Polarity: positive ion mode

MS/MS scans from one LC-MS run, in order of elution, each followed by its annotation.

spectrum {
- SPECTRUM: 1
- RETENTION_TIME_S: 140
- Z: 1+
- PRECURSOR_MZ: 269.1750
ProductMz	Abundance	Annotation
81.0700	18	C6H9+
93.0699	14	C7H9+
95.0856	17	C7H11+
107.0856	16	C8H11+
133.1015	19	C10H13+
135.0807	25	C9H11O+
151.1119	23	C10H15O+
173.1327	18	C13H17+ (C2H8O4 lost)
175.1120	14	C12H15O+ (C3H10O3 lost)
179.1069	24	C11H15O2+ (C4H10O2 lost)
187.1485	13	C14H19+ (CH6O4 lost)
191.1433	23	C13H19O+ (C2H6O3 lost)
193.1228	21	C12H17O2+ (C3H8O2 lost)
205.1590	15	C14H21O+ (CH2O2 + H2O lost)
215.1431	20	C15H19O+ (3 H2O lost)
233.1536	52	C15H21O2+ (2 H2O lost)
251.1641	38	C15H23O3+ (H2O lost)
269.1747	100	C15H25O4+ (precursor)
}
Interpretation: Ion C15H25O4+, likely [M+H]+ of C15H24O4; structure open.
Chance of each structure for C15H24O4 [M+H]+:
Deoxydihydro-artemisinin, CC1CCC2C(C)C(O)OC3OC4(C)CCC1C32O4 0.10
CC1CCC2C(C)COC3OC4(C)CCC1C32OO4 0.03
not listed 0.87

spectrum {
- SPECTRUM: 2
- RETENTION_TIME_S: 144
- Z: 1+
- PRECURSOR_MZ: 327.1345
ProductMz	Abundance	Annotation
70.0655	18	C4H8N+
72.0811	22	C4H10N+
81.0336	7	C5H5O+
84.0809	17	C5H10N+
86.0966	11	C5H12N+
116.0707	20	C5H10NO2+
120.0808	8	C8H10N+
123.0441	7	C7H7O2+
130.0653	8	C9H8N+
133.0762	8	C8H9N2+
136.0761	72	C8H10NO+
152.0705	5	C8H10NO2+
166.0862	6	C9H12NO2+
211.1331	6
234.1122	6	C13H16NO3+ (C5H3NO lost)
310.1073	8	C18H16NO4+ (NH3 lost)
310.1431	5
327.1337	100	C18H19N2O4+ (precursor)
}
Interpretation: Formula C18H18N2O4 ([M+H]+), rings plus double bonds: 11. No structure assigned.

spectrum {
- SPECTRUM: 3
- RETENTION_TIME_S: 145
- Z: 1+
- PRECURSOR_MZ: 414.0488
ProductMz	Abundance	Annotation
57.0340	17	C3H5O+
70.0654	22
72.0811	20
81.0337	13	C5H5O+
84.0810	15
85.0285	100	C4H5O2+
86.0965	35
96.0445	11
116.0709	15
121.0053	23	C4H6ClO2+
144.0811	9
145.0054	18	C6H6ClO2+
163.0159	21	C6H8ClO3+
180.9818	33	C6H7Cl2O2+
198.9928	96	C6H9Cl2O3+
200.9898	28
216.0191	16	C6H12Cl2NO3+
317.1528	22
}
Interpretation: The ion is C12H23Cl3NO8+. Class: Organooxygen compounds.

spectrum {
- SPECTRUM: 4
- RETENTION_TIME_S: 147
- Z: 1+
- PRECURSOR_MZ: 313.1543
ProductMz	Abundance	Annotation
70.0654	14	C4H8N+
72.0810	8	C4H10N+
81.0335	5	C5H5O+
84.0809	9	C5H10N+
86.0964	8	C5H12N+
116.0708	8	C5H10NO2+
120.0810	11	C8H10N+
121.0888	11	C8H11N+•
123.0916	5	C7H11N2+
154.1230	7	C9H16NO+
165.1020	4	C9H13N2O+
166.0865	34	C9H12NO2+
197.1285	4	C10H17N2O2+
267.1486	15	C17H19N2O+ (CH2O2 lost)
268.1284	5
279.0857	5
296.1269	5
313.1541	100	C18H21N2O3+ (precursor)
}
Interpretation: Ion C18H21N2O3+, likely [M+H]+ of C18H20N2O3; structure open. Class: Carboxylic acids and derivatives.
Chance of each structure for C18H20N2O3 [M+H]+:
Phe-Phe, NC(Cc1ccccc1)C(=O)NC(Cc1ccccc1)C(=O)O 0.14
not listed 0.86

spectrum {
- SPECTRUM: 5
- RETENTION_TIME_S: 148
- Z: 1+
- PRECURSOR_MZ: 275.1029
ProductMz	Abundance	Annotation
70.0655	4	C4H8N+
81.0337	4
84.0809	4
86.0966	4
123.0442	4
159.0919	11	C10H11N2+
163.0754	3
184.0761	4	C12H10NO+ (C2H5NO3 lost)
202.0868	17	C12H12NO2+ (C2H3NO2 lost)
215.0816	63	C12H11N2O2+ (C2H4O2 lost)
216.0885	8
229.0972	13	C13H13N2O2+ (CH2O2 lost)
231.1125	5	C13H15N2O2+ (CO2 lost)
257.0921	100	C14H13N2O3+ (H2O lost)
258.0955	13
258.1119	4
259.0982	5
275.1026	88	C14H15N2O4+ (precursor)
}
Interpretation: Ion C14H15N2O4+, likely [M+H]+ of C14H14N2O4; structure open.
Chance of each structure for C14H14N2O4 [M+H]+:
O=C(O)CC1NC(C(=O)O)Cc2c1[nH]c1ccccc21 (in silico) 0.13
CC1(C(=O)O)NC(C(=O)O)Cc2c1[nH]c1ccccc21 0.03
not listed 0.84
